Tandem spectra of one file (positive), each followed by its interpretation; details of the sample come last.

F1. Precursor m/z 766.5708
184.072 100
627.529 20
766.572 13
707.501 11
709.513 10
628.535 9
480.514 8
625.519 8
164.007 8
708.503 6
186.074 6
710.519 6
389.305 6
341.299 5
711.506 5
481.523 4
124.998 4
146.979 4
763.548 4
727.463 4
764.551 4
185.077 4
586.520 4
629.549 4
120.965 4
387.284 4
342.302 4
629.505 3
Fragments: 709.513 C41H74O7P+, 707.501 C41H72O7P+, 625.519 C41H69O4+, 480.514 C32H66NO+. The ion is C44H81NO7P+. Class: Glycerophospholipids. (p = 0.98). tR 642 s.

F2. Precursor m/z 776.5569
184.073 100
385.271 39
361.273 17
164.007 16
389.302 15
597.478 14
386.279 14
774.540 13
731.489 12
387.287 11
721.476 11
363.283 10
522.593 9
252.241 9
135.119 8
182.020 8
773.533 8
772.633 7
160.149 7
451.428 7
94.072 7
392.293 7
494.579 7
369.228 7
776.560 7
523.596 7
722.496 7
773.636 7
Main product ions: 389.302 C25H41O3+, 361.273 C23H37O3+. Best ion formula, uncertain: C45H79NO7P+. Class: Glycerophospholipids. (p = 0.73). tR 762 s.

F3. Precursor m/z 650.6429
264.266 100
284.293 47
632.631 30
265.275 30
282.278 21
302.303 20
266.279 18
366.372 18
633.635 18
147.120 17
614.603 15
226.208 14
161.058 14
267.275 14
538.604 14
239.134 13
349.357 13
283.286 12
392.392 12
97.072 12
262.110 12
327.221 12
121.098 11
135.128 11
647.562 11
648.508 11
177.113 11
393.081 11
Fragments: 632.631 C42H82NO2+, 284.293 C18H38NO+, 282.278 C18H36NO+, 264.266 C18H34N+. Cer 18:1;O2/24:0, C42H83NO3, [M+H]+; ceramide by its class-specific fragments. tR 708 s.

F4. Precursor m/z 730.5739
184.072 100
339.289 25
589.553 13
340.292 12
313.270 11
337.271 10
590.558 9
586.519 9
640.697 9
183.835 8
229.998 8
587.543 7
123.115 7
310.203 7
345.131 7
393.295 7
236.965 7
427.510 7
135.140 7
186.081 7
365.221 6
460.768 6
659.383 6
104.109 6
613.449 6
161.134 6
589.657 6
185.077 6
Assigned ions: 589.553 C39H73O3+, 339.289 C21H39O3+. Formula only (level 4): ion C41H81NO7P+; adduct uncertain. tR 807 s.

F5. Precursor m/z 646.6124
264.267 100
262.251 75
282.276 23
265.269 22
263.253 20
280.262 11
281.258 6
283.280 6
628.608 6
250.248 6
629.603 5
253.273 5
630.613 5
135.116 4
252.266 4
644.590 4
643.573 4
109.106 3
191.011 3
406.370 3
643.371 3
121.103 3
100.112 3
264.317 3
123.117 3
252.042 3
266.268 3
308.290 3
Main product ions: 280.262 C18H34NO+, 264.267 C18H34N+, 262.251 C18H32N+. Fragments are those of a ceramide. Mass fits Cer 42:3;O2, C42H79NO3, as [M+H]+. tR 649 s.

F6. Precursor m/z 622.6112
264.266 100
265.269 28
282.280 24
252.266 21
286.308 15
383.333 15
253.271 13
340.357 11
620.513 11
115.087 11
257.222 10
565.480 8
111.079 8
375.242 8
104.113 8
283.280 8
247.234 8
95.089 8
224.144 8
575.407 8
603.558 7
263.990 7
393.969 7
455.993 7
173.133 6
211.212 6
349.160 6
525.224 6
Peaks explained: 286.308 C18H40NO+, 282.280 C18H36NO+, 264.266 C18H34N+, 252.266 C17H34N+. [M+H]+ of Cer 18:1;O2/22:0, C40H79NO3 (rule-based lipid annotation). tR 608 s.

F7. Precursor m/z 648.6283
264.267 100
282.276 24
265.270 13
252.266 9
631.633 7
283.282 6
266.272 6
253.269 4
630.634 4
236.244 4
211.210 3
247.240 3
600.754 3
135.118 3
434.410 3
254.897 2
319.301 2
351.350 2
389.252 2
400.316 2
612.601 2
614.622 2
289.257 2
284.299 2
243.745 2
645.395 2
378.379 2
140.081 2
Main product ions: 282.276 C18H36NO+, 264.267 C18H34N+, 252.266 C17H34N+. Head-group and chain ions give ceramide: Cer 18:1;O2/24:1, C42H81NO3, [M+H]+. Double-bond positions are not determined. tR 582 s.

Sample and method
Organism: Homo sapiens
Acquired on: maXis
Run details: treatment: uncultured sputum; clinical group: cystic fibrosis; material: cystic fibrosis sputum
Study: WinCF pH Experiment Dec 2015
Tags: Cystic Fibrosis
